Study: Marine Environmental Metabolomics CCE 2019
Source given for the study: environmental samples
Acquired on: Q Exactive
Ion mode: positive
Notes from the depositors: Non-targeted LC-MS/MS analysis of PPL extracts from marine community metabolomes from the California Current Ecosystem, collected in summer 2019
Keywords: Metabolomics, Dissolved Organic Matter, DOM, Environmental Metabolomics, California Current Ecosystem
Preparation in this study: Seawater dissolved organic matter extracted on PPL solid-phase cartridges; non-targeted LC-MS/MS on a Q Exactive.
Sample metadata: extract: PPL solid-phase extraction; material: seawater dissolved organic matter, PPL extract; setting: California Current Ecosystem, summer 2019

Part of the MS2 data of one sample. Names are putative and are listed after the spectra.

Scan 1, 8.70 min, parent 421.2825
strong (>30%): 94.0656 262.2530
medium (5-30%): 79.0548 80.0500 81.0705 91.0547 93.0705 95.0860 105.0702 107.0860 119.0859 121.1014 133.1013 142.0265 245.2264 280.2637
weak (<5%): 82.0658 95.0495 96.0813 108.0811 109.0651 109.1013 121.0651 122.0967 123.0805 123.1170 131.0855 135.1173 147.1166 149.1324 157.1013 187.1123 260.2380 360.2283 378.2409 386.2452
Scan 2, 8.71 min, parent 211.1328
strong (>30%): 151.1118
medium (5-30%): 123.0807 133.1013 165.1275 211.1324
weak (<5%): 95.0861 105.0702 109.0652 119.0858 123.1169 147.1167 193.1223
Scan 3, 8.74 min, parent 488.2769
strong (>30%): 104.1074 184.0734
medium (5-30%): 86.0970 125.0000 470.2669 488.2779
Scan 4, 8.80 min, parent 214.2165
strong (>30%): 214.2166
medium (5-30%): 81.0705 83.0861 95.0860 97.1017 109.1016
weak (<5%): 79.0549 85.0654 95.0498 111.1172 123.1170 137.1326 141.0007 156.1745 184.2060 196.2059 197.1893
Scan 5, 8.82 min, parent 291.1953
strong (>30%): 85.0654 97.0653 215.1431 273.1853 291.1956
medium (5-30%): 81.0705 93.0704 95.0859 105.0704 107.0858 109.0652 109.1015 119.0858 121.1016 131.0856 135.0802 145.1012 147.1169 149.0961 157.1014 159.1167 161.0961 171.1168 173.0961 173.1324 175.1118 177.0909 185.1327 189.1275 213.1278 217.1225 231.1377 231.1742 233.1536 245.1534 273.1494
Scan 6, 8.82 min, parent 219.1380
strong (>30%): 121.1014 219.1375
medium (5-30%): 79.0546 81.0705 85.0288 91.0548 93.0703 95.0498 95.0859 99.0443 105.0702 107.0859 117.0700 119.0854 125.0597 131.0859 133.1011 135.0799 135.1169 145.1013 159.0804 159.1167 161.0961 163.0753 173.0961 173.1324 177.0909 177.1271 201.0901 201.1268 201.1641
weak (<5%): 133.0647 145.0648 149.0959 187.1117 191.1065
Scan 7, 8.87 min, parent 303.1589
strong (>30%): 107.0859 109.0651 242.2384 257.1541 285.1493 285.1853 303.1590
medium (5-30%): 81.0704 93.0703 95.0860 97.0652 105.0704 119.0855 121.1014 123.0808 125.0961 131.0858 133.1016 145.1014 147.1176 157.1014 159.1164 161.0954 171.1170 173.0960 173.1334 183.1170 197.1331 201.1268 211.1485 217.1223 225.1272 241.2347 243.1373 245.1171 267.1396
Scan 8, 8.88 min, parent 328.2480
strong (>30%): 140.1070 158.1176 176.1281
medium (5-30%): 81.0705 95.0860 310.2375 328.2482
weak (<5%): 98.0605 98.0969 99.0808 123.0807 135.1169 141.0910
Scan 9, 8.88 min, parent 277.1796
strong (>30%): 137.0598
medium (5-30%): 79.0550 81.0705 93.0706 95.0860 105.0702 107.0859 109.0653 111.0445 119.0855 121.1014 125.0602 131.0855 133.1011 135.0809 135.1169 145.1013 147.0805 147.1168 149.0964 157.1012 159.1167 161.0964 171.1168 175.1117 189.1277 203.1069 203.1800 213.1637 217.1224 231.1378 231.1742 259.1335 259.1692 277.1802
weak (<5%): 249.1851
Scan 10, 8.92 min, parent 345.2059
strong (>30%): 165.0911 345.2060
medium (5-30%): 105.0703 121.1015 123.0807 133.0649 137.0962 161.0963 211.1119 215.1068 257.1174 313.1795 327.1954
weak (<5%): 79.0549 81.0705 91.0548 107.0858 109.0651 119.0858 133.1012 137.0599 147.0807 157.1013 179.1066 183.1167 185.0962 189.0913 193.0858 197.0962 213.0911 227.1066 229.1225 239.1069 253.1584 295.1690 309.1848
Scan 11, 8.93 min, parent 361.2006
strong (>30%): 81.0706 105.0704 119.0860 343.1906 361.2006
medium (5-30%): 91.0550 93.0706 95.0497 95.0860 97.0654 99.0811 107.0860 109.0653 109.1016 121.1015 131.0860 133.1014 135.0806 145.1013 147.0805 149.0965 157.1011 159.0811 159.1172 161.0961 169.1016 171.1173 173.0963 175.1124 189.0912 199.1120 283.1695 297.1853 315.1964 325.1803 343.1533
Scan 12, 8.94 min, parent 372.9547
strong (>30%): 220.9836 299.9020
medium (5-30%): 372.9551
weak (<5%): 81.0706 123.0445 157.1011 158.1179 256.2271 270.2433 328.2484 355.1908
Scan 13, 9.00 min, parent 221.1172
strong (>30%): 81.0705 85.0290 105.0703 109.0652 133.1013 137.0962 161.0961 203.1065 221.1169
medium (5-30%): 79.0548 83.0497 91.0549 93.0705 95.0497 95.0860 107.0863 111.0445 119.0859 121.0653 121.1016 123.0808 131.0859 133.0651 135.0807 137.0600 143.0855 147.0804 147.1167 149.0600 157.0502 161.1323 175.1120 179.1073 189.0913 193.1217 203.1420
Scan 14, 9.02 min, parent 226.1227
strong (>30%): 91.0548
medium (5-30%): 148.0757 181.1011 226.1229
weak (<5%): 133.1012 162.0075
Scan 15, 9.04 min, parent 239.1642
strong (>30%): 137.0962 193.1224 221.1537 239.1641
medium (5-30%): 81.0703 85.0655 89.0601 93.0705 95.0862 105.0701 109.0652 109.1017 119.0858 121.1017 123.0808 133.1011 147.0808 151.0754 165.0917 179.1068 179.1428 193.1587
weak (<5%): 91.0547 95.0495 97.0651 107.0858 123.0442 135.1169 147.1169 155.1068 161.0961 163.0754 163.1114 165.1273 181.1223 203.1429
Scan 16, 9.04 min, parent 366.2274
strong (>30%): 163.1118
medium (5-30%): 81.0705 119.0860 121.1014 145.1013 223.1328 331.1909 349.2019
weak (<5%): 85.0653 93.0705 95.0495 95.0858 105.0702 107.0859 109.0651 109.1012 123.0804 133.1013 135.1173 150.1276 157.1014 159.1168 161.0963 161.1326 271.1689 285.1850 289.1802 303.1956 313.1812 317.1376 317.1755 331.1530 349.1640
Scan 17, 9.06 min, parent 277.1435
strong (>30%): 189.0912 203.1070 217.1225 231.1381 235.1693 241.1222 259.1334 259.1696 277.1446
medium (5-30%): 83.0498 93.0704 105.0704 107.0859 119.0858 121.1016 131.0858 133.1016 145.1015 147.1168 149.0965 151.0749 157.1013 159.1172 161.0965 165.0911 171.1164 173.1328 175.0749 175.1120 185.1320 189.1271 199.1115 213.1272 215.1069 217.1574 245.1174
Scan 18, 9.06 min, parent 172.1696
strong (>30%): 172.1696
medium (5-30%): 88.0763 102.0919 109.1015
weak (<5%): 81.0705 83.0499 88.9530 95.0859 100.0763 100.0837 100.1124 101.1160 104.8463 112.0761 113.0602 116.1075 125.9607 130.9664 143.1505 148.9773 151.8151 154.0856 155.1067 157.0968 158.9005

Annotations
1 (421.2825): C20H42N2O5P+; most likely C20H41N2O5P as [M+H]+. No structure assigned. Class: Organic phosphoric acids and derivatives. Confidence 0.97.
Annotated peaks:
- m/z 280.2637 C18H34NO+
- m/z 262.2530 C18H32N+
- m/z 245.2264 C18H29+
- m/z 142.0265 C2H9NO4P+
- m/z 121.1014 C9H13+
- m/z 119.0859 C9H11+
- m/z 109.1013 C8H13+
- m/z 107.0860 C8H11+
- m/z 105.0702 C8H9+
- m/z 96.0813 C6H10N+
- m/z 95.0860 C7H11+
- m/z 94.0656 C6H8N+
- m/z 93.0705 C7H9+
- m/z 91.0547 C7H7+
- m/z 81.0705 C6H9+
- m/z 80.0500 C5H6N+
- m/z 79.0548 C6H7+
Candidates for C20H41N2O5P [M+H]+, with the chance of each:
- 0.16 CCCCCCCCCC=CCCC=CC(O)C(N)COP(=O)(O)OCCN (in silico)
- 0.84 something else
2 (211.1328): C12H19O3+; most likely C12H18O3 as [M+H]+. No structure assigned.
Annotated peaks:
- m/z 211.1324 precursor
- m/z 193.1223 C12H17O2+ (loss of H2O)
- m/z 165.1275 C11H17O+ (loss of CH2O2)
- m/z 151.1118 C10H15O+ (loss of C2H4O2)
- m/z 123.0807 C8H11O+ (loss of C4H8O2)
Candidates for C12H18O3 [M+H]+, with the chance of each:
- 0.21 Jasmonic acid, CCC=CCC1C(=O)CCC1CC(=O)O
- 0.09 CCCc1oc(CCC(=O)O)c(C)c1C (in silico)
- 0.70 something else
3 (488.2769): Level 3: LPC 16:4 | C24H42NO7P | [M+H]+.
Annotated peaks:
- m/z 488.2779 precursor
- m/z 470.2669 C24H41NO6P+ (loss of H2O)
- m/z 184.0734 C5H15NO4P+
- m/z 125.0000 C2H6O4P+
- m/z 104.1074 C5H14NO+
- m/z 86.0970 C5H12N+
4 (214.2165): C13H28NO+; most likely C13H27NO as [M+H]+. No structure assigned. Confidence 0.98.
Annotated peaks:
- m/z 214.2166 precursor
- m/z 196.2059 C13H26N+ (loss of H2O)
- m/z 109.1016 C8H13+
- m/z 97.1017 C7H13+
- m/z 95.0860 C7H11+
- m/z 83.0861 C6H11+
- m/z 81.0705 C6H9+
Candidates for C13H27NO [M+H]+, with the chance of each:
- 0.23 2-aminotridec-4-en-1-ol, CCCCCCCCC=CCC(N)CO
- 0.13 13-aminotridecan-2-one, CC(=O)CCCCCCCCCCCN
- 0.08 11-(oxiran-2-yl)undecan-1-amine, NCCCCCCCCCCCC1CO1
- 0.56 something else
5 (291.1953): C18H27O3+; most likely C18H26O3 as [M+H]+. No structure assigned.
Annotated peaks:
- m/z 291.1956 precursor
- m/z 273.1853 C18H25O2+ (loss of H2O)
- m/z 245.1534 C16H21O2+ (loss of C2H6O)
- m/z 233.1536 C15H21O2+ (loss of C3H6O)
- m/z 231.1742 C16H23O+ (loss of C2H4O2)
- m/z 231.1377 C15H19O2+ (loss of C3H8O)
- m/z 217.1225 C14H17O2+ (loss of C4H10O)
- m/z 215.1431 C15H19O+ (loss of C3H8O2)
- m/z 213.1278 C15H17O+ (loss of C3H10O2)
- m/z 189.1275 C13H17O+
- m/z 185.1327 C14H17+
- m/z 177.0909 C11H13O2+
- m/z 175.1118 C12H15O+
- m/z 173.1324 C13H17+
- m/z 173.0961 C12H13O+
- m/z 171.1168 C13H15+
- m/z 161.0961 C11H13O+
- m/z 159.1167 C12H15+
- m/z 157.1014 C12H13+
- m/z 149.0961 C10H13O+
- m/z 147.1169 C11H15+
- m/z 135.0802 C9H11O+
- m/z 131.0856 C10H11+
- m/z 121.1016 C9H13+
- m/z 119.0858 C9H11+
- m/z 109.1015 C8H13+
- m/z 109.0652 C7H9O+
- m/z 107.0858 C8H11+
- m/z 105.0704 C8H9+
- m/z 97.0653 C6H9O+
- m/z 95.0859 C7H11+
- m/z 93.0704 C7H9+
- m/z 85.0654 C5H9O+
- m/z 81.0705 C6H9+
6 (219.1380): The ion is C14H19O2+. Confidence 1.00.
Annotated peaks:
- m/z 219.1375 precursor
- m/z 191.1065 C12H15O2+ (loss of C2H4)
- m/z 187.1117 C13H15O+ (loss of CH4O)
- m/z 177.1271 C12H17O+ (loss of C2H2O)
- m/z 177.0909 C11H13O2+ (loss of C3H6)
- m/z 173.1324 C13H17+ (loss of CH2O2)
- m/z 173.0961 C12H13O+ (loss of C2H6O)
- m/z 163.0753 C10H11O2+ (loss of C4H8)
- m/z 161.0961 C11H13O+ (loss of C3H6O)
- m/z 159.1167 C12H15+ (loss of C2H4O2)
- m/z 159.0804 C11H11O+ (loss of C3H8O)
- m/z 149.0959 C10H13O+ (loss of C4H6O)
- m/z 145.0648 C10H9O+ (loss of C4H10O)
- m/z 135.1169 C10H15+ (loss of C4H4O2)
- m/z 135.0799 C9H11O+ (loss of C5H8O)
- m/z 133.0647 C9H9O+ (loss of C5H10O)
- m/z 131.0859 C10H11+ (loss of C4H8O2)
- m/z 125.0597 C7H9O2+ (loss of C7H10)
- m/z 121.1014 C9H13+ (loss of C5H6O2)
- m/z 119.0854 C9H11+
- m/z 117.0700 C9H9+
- m/z 107.0859 C8H11+
- m/z 105.0702 C8H9+
- m/z 99.0443 C5H7O2+
- m/z 95.0859 C7H11+
- m/z 95.0498 C6H7O+
- m/z 93.0703 C7H9+
- m/z 91.0548 C7H7+
- m/z 85.0288 C4H5O2+
- m/z 81.0705 C6H9+
- m/z 79.0546 C6H7+
7 (303.1589): The ion is C18H23O4+.
Annotated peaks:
- m/z 303.1590 precursor
- m/z 285.1493 C18H21O3+ (loss of H2O)
- m/z 267.1396 C18H19O2+ (loss of 2 H2O)
- m/z 257.1541 C17H21O2+ (loss of CH2O2)
- m/z 245.1171 C15H17O3+ (loss of C3H6O)
- m/z 225.1272 C16H17O+ (loss of C2H6O3)
- m/z 217.1223 C14H17O2+ (loss of C4H6O2)
- m/z 211.1485 C16H19+ (loss of C2H4O4)
- m/z 197.1331 C15H17+
- m/z 183.1170 C14H15+
- m/z 173.1334 C13H17+
- m/z 173.0960 C12H13O+
- m/z 171.1170 C13H15+
- m/z 159.1164 C12H15+
- m/z 157.1014 C12H13+
- m/z 147.1176 C11H15+
- m/z 131.0858 C10H11+
- m/z 125.0961 C8H13O+
- m/z 123.0808 C8H11O+
- m/z 121.1014 C9H13+
- m/z 119.0855 C9H11+
- m/z 109.0651 C7H9O+
- m/z 107.0859 C8H11+
- m/z 105.0704 C8H9+
- m/z 97.0652 C6H9O+
- m/z 95.0860 C7H11+
- m/z 93.0703 C7H9+
- m/z 81.0704 C6H9+
8 (328.2480): Level 3: C18H33NO4 | [M+H]+ | CC(C)CC1NC(=O)CCCCCCCC(C)OC(=O)CC1O or isomer.
Annotated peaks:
- m/z 328.2482 precursor
- m/z 176.1281 C8H18NO3+
- m/z 158.1176 C8H16NO2+
- m/z 140.1070 C8H14NO+
- m/z 135.1169 C10H15+
- m/z 123.0807 C8H11O+
9 (277.1796): The ion is C17H25O3+. Confidence 1.00.
Annotated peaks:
- m/z 277.1802 precursor
- m/z 259.1692 C17H23O2+ (loss of H2O)
- m/z 249.1851 C16H25O2+ (loss of CO)
- m/z 231.1742 C16H23O+ (loss of CH2O2)
- m/z 231.1378 C15H19O2+ (loss of C2H6O)
- m/z 217.1224 C14H17O2+ (loss of C3H8O)
- m/z 213.1637 C16H21+ (loss of CH2O2 + H2O)
- m/z 203.1800 C15H23+ (loss of C2H2O3)
- m/z 203.1069 C13H15O2+ (loss of C4H10O)
- m/z 189.1277 C13H17O+ (loss of C4H8O2)
- m/z 175.1117 C12H15O+
- m/z 171.1168 C13H15+
- m/z 161.0964 C11H13O+
- m/z 159.1167 C12H15+
- m/z 157.1012 C12H13+
- m/z 149.0964 C10H13O+
- m/z 147.1168 C11H15+
- m/z 147.0805 C10H11O+
- m/z 137.0598 C8H9O2+
- m/z 135.1169 C10H15+
- m/z 135.0809 C9H11O+
- m/z 131.0855 C10H11+
- m/z 125.0602 C7H9O2+
- m/z 121.1014 C9H13+
- m/z 119.0855 C9H11+
- m/z 111.0445 C6H7O2+
- m/z 109.0653 C7H9O+
- m/z 107.0859 C8H11+
- m/z 105.0702 C8H9+
- m/z 95.0860 C7H11+
- m/z 93.0706 C7H9+
- m/z 81.0705 C6H9+
- m/z 79.0550 C6H7+
10 (345.2059): The ion is C21H29O4+.
Annotated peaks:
- m/z 345.2060 precursor
- m/z 257.1174 C16H17O3+ (loss of C5H12O)
- m/z 229.1225 C15H17O2+
- m/z 215.1068 C14H15O2+
- m/z 213.0911 C14H13O2+
- m/z 211.1119 C15H15O+
- m/z 165.0911 C10H13O2+
- m/z 161.0963 C11H13O+
- m/z 137.0962 C9H13O+
- m/z 137.0599 C8H9O2+
- m/z 133.0649 C9H9O+
- m/z 123.0807 C8H11O+
- m/z 121.1015 C9H13+
- m/z 119.0858 C9H11+
- m/z 105.0703 C8H9+
11 (361.2006): The ion is C21H29O5+. Confidence 1.00.
Annotated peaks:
- m/z 361.2006 precursor
- m/z 343.1906 C21H27O4+ (loss of H2O)
- m/z 325.1803 C21H25O3+ (loss of 2 H2O)
- m/z 315.1964 C20H27O3+ (loss of CH2O2)
- m/z 297.1853 C20H25O2+ (loss of CH2O2 + H2O)
- m/z 283.1695 C19H23O2+ (loss of C2H6O3)
- m/z 199.1120 C14H15O+
- m/z 189.0912 C12H13O2+
- m/z 175.1124 C12H15O+
- m/z 173.0963 C12H13O+
- m/z 171.1173 C13H15+
- m/z 169.1016 C13H13+
- m/z 161.0961 C11H13O+
- m/z 159.1172 C12H15+
- m/z 159.0811 C11H11O+
- m/z 157.1011 C12H13+
- m/z 149.0965 C10H13O+
- m/z 147.0805 C10H11O+
- m/z 135.0806 C9H11O+
- m/z 131.0860 C10H11+
- m/z 121.1015 C9H13+
- m/z 119.0860 C9H11+
- m/z 109.1016 C8H13+
- m/z 109.0653 C7H9O+
- m/z 107.0860 C8H11+
- m/z 105.0704 C8H9+
- m/z 99.0811 C6H11O+
- m/z 97.0654 C6H9O+
- m/z 95.0860 C7H11+
- m/z 95.0497 C6H7O+
- m/z 93.0706 C7H9+
- m/z 91.0550 C7H7+
- m/z 81.0706 C6H9+
12 (372.9547): C13H15Br2N2O+; most likely C13H14Br2N2O as [M+H]+. No structure assigned. Class: Indoles and derivatives. Confidence 0.96.
Annotated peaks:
- m/z 372.9551 precursor
- m/z 299.9020 C10H8Br2N+ (loss of C3H7NO)
- m/z 220.9836 C10H8BrN+•
13 (221.1172): The ion is C13H17O3+. Confidence 1.00.
Annotated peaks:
- m/z 221.1169 precursor
- m/z 203.1065 C13H15O2+ (loss of H2O)
- m/z 189.0913 C12H13O2+ (loss of CH4O)
- m/z 179.1073 C11H15O2+ (loss of C2H2O)
- m/z 175.1120 C12H15O+ (loss of CH2O2)
- m/z 161.0961 C11H13O+ (loss of C2H4O2)
- m/z 149.0600 C9H9O2+ (loss of C4H8O)
- m/z 147.1167 C11H15+ (loss of C2H2O3)
- m/z 147.0804 C10H11O+ (loss of C3H6O2)
- m/z 143.0855 C11H11+ (loss of C2H6O3)
- m/z 137.0962 C9H13O+ (loss of C4H4O2)
- m/z 137.0600 C8H9O2+ (loss of C5H8O)
- m/z 135.0807 C9H11O+ (loss of C4H6O2)
- m/z 133.0651 C9H9O+ (loss of C4H8O2)
- m/z 131.0859 C10H11+ (loss of C3H6O3)
- m/z 123.0808 C8H11O+ (loss of C5H6O2)
- m/z 121.1016 C9H13+
- m/z 121.0653 C8H9O+
- m/z 119.0859 C9H11+
- m/z 111.0445 C6H7O2+
- m/z 109.0652 C7H9O+
- m/z 107.0863 C8H11+
- m/z 105.0703 C8H9+
- m/z 95.0860 C7H11+
- m/z 95.0497 C6H7O+
- m/z 93.0705 C7H9+
- m/z 91.0549 C7H7+
- m/z 85.0290 C4H5O2+
- m/z 83.0497 C5H7O+
- m/z 81.0705 C6H9+
- m/z 79.0548 C6H7+
14 (226.1227): The ion is C15H16NO+. Confidence 1.00.
Annotated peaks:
- m/z 226.1229 precursor
- m/z 181.1011 C14H13+ (loss of CH3NO)
- m/z 148.0757 C9H10NO+ (loss of C6H6)
- m/z 91.0548 C7H7+
15 (239.1642): C14H23O3+; most likely C14H22O3 as [M+H]+. No structure assigned. Confidence 0.97.
Annotated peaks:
- m/z 239.1641 precursor
- m/z 221.1537 C14H21O2+ (loss of H2O)
- m/z 203.1429 C14H19O+ (loss of 2 H2O)
- m/z 193.1587 C13H21O+ (loss of CH2O2)
- m/z 193.1224 C12H17O2+ (loss of C2H6O)
- m/z 181.1223 C11H17O2+ (loss of C3H6O)
- m/z 179.1428 C12H19O+ (loss of C2H4O2)
- m/z 179.1068 C11H15O2+ (loss of C3H8O)
- m/z 165.1273 C11H17O+ (loss of C3H6O2)
- m/z 165.0917 C10H13O2+ (loss of C4H10O)
- m/z 163.1114 C11H15O+ (loss of C3H8O2)
- m/z 161.0961 C11H13O+ (loss of C3H10O2)
- m/z 155.1068 C9H15O2+ (loss of C5H8O)
- m/z 151.0754 C9H11O2+ (loss of C5H12O)
- m/z 147.1169 C11H15+ (loss of C3H8O3)
- m/z 137.0962 C9H13O+
- m/z 135.1169 C10H15+
- m/z 123.0808 C8H11O+
- m/z 123.0442 C7H7O2+
- m/z 121.1017 C9H13+
- m/z 119.0858 C9H11+
- m/z 109.1017 C8H13+
- m/z 109.0652 C7H9O+
- m/z 107.0858 C8H11+
- m/z 105.0701 C8H9+
- m/z 97.0651 C6H9O+
- m/z 95.0862 C7H11+
- m/z 95.0495 C6H7O+
- m/z 93.0705 C7H9+
- m/z 91.0547 C7H7+
- m/z 85.0655 C5H9O+
- m/z 81.0703 C6H9+
16 (366.2274): The ion is C20H32NO5+. Confidence 1.00.
Annotated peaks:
- m/z 349.2019 C20H29O5+ (loss of NH3)
- m/z 331.1909 C20H27O4+ (loss of H2O + NH3)
- m/z 313.1812 C20H25O3+ (loss of 2 H2O + NH3)
- m/z 303.1956 C19H27O3+ (loss of CH5NO2)
- m/z 285.1850 C19H25O2+ (loss of CH7NO3)
- m/z 223.1328 C13H19O3+
- m/z 163.1118 C11H15O+
- m/z 161.1326 C12H17+
- m/z 135.1173 C10H15+
- m/z 121.1014 C9H13+
- m/z 119.0860 C9H11+
- m/z 107.0859 C8H11+
- m/z 105.0702 C8H9+
- m/z 93.0705 C7H9+
- m/z 85.0653 C5H9O+
- m/z 81.0705 C6H9+
17 (277.1435): The ion is C16H21O4+. Confidence 1.00.
Annotated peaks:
- m/z 277.1446 precursor
- m/z 259.1334 C16H19O3+ (loss of H2O)
- m/z 245.1174 C15H17O3+ (loss of CH4O)
- m/z 241.1222 C16H17O2+ (loss of 2 H2O)
- m/z 231.1381 C15H19O2+ (loss of CH2O2)
- m/z 217.1225 C14H17O2+ (loss of C2H4O2)
- m/z 215.1069 C14H15O2+ (loss of C2H6O2)
- m/z 213.1272 C15H17O+ (loss of CH2O2 + H2O)
- m/z 203.1070 C13H15O2+ (loss of C3H6O2)
- m/z 199.1115 C14H15O+ (loss of C2H6O3)
- m/z 189.1271 C13H17O+ (loss of C3H4O3)
- m/z 189.0912 C12H13O2+ (loss of C4H8O2)
- m/z 175.1120 C12H15O+
- m/z 173.1328 C13H17+
- m/z 171.1164 C13H15+
- m/z 165.0911 C10H13O2+
- m/z 161.0965 C11H13O+
- m/z 159.1172 C12H15+
- m/z 157.1013 C12H13+
- m/z 151.0749 C9H11O2+
- m/z 149.0965 C10H13O+
- m/z 147.1168 C11H15+
- m/z 131.0858 C10H11+
- m/z 121.1016 C9H13+
- m/z 119.0858 C9H11+
- m/z 107.0859 C8H11+
- m/z 105.0704 C8H9+
- m/z 93.0704 C7H9+
- m/z 83.0498 C5H7O+
18 (172.1696): C10H22NO+; most likely C10H21NO as [M+H]+. No structure assigned. Confidence 0.94.
Annotated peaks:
- m/z 172.1696 precursor
- m/z 116.1075 C6H14NO+ (loss of C4H8)
- m/z 109.1015 C8H13+ (loss of C2H9NO)
- m/z 102.0919 C5H12NO+ (loss of C5H10)
- m/z 100.1124 C6H14N+ (loss of C4H8O)
- m/z 100.0763 C5H10NO+ (loss of C5H12)
- m/z 95.0859 C7H11+ (loss of C3H11NO)
- m/z 88.0763 C4H10NO+ (loss of C6H12)
- m/z 83.0499 C5H7O+ (loss of C5H15N)
- m/z 81.0705 C6H9+ (loss of C4H13NO)
Candidates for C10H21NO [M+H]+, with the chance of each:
- 0.12 Decanamide, CCCCCCCCCC(N)=O
- 0.07 N,N-Dimethyloctanamide, CCCCCCCC(=O)N(C)C
- 0.81 something else
